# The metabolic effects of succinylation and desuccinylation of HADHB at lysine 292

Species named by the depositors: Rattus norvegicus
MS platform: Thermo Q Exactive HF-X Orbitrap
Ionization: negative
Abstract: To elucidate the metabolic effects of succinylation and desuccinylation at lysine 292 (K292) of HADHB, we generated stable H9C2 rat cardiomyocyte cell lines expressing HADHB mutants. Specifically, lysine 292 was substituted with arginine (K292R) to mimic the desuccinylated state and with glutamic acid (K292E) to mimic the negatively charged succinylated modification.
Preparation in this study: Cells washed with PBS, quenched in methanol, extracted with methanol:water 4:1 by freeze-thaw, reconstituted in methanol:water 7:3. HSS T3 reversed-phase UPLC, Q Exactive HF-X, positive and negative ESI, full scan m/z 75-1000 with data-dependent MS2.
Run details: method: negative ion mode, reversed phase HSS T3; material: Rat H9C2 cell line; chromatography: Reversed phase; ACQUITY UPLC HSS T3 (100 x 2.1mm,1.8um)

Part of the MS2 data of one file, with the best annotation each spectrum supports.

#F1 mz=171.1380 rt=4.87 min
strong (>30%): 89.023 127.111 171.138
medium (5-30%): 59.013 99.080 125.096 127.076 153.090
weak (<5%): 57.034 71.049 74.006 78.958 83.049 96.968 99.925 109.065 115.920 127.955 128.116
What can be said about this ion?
Ion C10H19O2-, likely [M-H]- of C10H20O2; structure open.
Peaks: m/z 171.138 precursor; m/z 127.111 C8H15O- loss of C2H4O; m/z 127.076 C7H11O2- loss of C3H8; m/z 125.096 C8H13O- loss of C2H6O; m/z 109.065 C7H9O- loss of C3H10O; m/z 99.080 C6H11O- loss of C4H8O; m/z 83.049 C5H7O- loss of C5H12O; m/z 71.049 C4H7O- loss of C6H12O; m/z 59.013 C2H3O2- loss of C8H16; m/z 57.034 C3H5O- loss of C7H14O

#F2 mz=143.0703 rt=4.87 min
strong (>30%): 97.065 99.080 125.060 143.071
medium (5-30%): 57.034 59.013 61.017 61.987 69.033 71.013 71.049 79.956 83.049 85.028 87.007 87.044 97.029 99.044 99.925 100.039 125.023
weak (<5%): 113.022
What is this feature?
The ion is C7H11O3-.
Peaks: m/z 143.071 precursor; m/z 125.060 C7H9O2- loss of H2O; m/z 113.022 C5H5O3- loss of C2H6; m/z 99.080 C6H11O- loss of CO2; m/z 99.044 C5H7O2- loss of C2H4O; m/z 97.065 C6H9O- loss of CH2O2; m/z 97.029 C5H5O2- loss of C2H6O; m/z 87.044 C4H7O2- loss of C3H4O; m/z 87.007 C3H3O3- loss of C4H8; m/z 85.028 C4H5O2- loss of C3H6O; m/z 83.049 C5H7O- loss of C2H4O2; m/z 71.049 C4H7O- loss of C3H4O2; m/z 71.013 C3H3O2- loss of C4H8O; m/z 69.033 C4H5O- loss of C3H6O2; m/z 59.013 C2H3O2- loss of C5H8O; m/z 57.034 C3H5O- loss of C4H6O2

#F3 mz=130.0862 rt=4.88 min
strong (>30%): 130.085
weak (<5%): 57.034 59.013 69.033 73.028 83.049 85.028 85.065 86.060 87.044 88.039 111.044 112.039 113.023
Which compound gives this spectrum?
The ion is C6H12NO2-.
Peaks: m/z 130.085 precursor; m/z 88.039 C3H6NO2- loss of C3H6; m/z 87.044 C4H7O2- loss of C2H5N; m/z 86.060 C4H8NO- loss of C2H4O; m/z 85.065 C5H9O- loss of CH3NO; m/z 85.028 C4H5O2- loss of C2H7N; m/z 83.049 C5H7O- loss of CH5NO; m/z 73.028 C3H5O2- loss of C3H7N; m/z 69.033 C4H5O- loss of C2H7NO; m/z 59.013 C2H3O2- loss of C4H9N; m/z 57.034 C3H5O- loss of C3H7NO

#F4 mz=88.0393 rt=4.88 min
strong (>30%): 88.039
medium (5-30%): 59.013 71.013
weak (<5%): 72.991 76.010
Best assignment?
Ion C3H6NO2-, likely [M-H]- of C3H7NO2; structure open.
Possible structures for C3H7NO2 [M-H]- (probability): Alanine, CC(N)C(=O)O, p=16%; beta-Alanine, NCCC(=O)O, p=13%; something else, p=71%
Peaks: m/z 88.039 precursor; m/z 71.013 C3H3O2- loss of NH3; m/z 59.013 C2H3O2- loss of CH3N

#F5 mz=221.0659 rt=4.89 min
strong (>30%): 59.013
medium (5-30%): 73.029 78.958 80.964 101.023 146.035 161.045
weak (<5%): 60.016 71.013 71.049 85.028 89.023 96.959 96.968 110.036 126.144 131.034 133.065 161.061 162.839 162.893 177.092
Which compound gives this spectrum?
The ion is C8H13O7-.
Peaks: m/z 101.023 C4H5O3- loss of C4H8O4; m/z 73.029 C3H5O2- loss of C5H8O5; m/z 59.013 C2H3O2- loss of C6H10O5

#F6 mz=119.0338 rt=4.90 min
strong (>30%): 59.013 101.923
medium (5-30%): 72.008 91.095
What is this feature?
The ion is C4H7O4-.
Peaks: m/z 59.013 C2H3O2- loss of C2H4O2

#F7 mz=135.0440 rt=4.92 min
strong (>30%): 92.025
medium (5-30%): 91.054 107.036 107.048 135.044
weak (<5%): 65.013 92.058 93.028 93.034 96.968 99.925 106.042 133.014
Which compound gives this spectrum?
Ion C8H7O2-, likely [M-H]- of C8H8O2; structure open.
Possible structures for C8H8O2 [M-H]- (probability): Phenylacetic acid, O=C(O)Cc1ccccc1, p=16%; 4-Hydroxyacetophenone, CC(=O)c1ccc(O)cc1, p=7%; 3-Hydroxyacetophenone, CC(=O)c1cccc(O)c1, p=6%; CC(O)=C1C=CC=CC1=O, p=4%; 4-Methylbenzoic acid, Cc1ccc(C(=O)O)cc1, p=3%; something else, p=64%
Peaks: m/z 135.044 precursor; m/z 107.048 C7H7O- loss of CO; m/z 92.025 C6H4O-•; m/z 91.054 C7H7- loss of CO2

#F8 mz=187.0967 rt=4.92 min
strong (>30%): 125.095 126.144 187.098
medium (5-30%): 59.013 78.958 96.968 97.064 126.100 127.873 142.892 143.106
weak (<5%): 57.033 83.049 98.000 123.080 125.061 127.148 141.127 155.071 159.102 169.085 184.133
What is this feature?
The ion is C9H15O4-.
Peaks: m/z 187.098 precursor; m/z 159.102 C8H15O3- loss of CO; m/z 143.106 C8H15O2- loss of CO2; m/z 125.095 C8H13O- loss of CH2O3; m/z 123.080 C8H11O- loss of CH2O2 + H2O; m/z 97.064 C6H9O- loss of C3H6O3; m/z 59.013 C2H3O2- loss of C7H12O2; m/z 57.033 C3H5O- loss of C6H10O3

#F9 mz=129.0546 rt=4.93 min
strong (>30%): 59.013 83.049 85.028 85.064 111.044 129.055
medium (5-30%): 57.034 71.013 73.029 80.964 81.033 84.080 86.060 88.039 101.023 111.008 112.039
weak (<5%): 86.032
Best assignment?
The ion is C6H9O3-.
Peaks: m/z 129.055 precursor; m/z 111.044 C6H7O2- loss of H2O; m/z 101.023 C4H5O3- loss of C2H4; m/z 85.064 C5H9O- loss of CO2; m/z 85.028 C4H5O2- loss of C2H4O; m/z 83.049 C5H7O- loss of CH2O2; m/z 81.033 C5H5O- loss of CH4O2; m/z 73.029 C3H5O2- loss of C3H4O; m/z 71.013 C3H3O2- loss of C3H6O; m/z 59.013 C2H3O2- loss of C4H6O; m/z 57.034 C3H5O- loss of C3H4O2

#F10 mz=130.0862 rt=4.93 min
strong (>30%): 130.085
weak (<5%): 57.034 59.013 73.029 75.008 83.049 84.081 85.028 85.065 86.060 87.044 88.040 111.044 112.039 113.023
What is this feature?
The ion is C6H12NO2-.
Peaks: m/z 130.085 precursor; m/z 88.040 C3H6NO2- loss of C3H6; m/z 87.044 C4H7O2- loss of C2H5N; m/z 86.060 C4H8NO- loss of C2H4O; m/z 85.065 C5H9O- loss of CH3NO; m/z 85.028 C4H5O2- loss of C2H7N; m/z 84.081 C5H10N- loss of CH2O2; m/z 83.049 C5H7O- loss of CH5NO; m/z 73.029 C3H5O2- loss of C3H7N; m/z 59.013 C2H3O2- loss of C4H9N; m/z 57.034 C3H5O- loss of C3H7NO

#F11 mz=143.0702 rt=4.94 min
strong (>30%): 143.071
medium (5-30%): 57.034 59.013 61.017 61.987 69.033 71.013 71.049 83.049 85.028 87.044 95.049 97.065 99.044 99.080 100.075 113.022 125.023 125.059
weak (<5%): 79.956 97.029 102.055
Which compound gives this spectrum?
The ion is C7H11O3-.
Peaks: m/z 143.071 precursor; m/z 125.059 C7H9O2- loss of H2O; m/z 113.022 C5H5O3- loss of C2H6; m/z 99.080 C6H11O- loss of CO2; m/z 99.044 C5H7O2- loss of C2H4O; m/z 97.065 C6H9O- loss of CH2O2; m/z 97.029 C5H5O2- loss of C2H6O; m/z 95.049 C6H7O- loss of CH4O2; m/z 87.044 C4H7O2- loss of C3H4O; m/z 85.028 C4H5O2- loss of C3H6O; m/z 83.049 C5H7O- loss of C2H4O2; m/z 71.049 C4H7O- loss of C3H4O2; m/z 71.013 C3H3O2- loss of C4H8O; m/z 69.033 C4H5O- loss of C3H6O2; m/z 59.013 C2H3O2- loss of C5H8O; m/z 57.034 C3H5O- loss of C4H6O2

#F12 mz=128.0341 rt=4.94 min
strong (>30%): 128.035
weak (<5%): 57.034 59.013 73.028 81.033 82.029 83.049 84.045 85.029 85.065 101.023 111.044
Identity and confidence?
The ion is C5H6NO3-.
Peaks: m/z 128.035 precursor; m/z 101.023 C4H5O3- loss of HCN; m/z 85.029 C4H5O2- loss of HNCO; m/z 84.045 C4H6NO- loss of CO2; m/z 82.029 C4H4NO- loss of CH2O2; m/z 73.028 C3H5O2- loss of C2HNO; m/z 59.013 C2H3O2- loss of C3H3NO; m/z 57.034 C3H5O- loss of C2HNO2
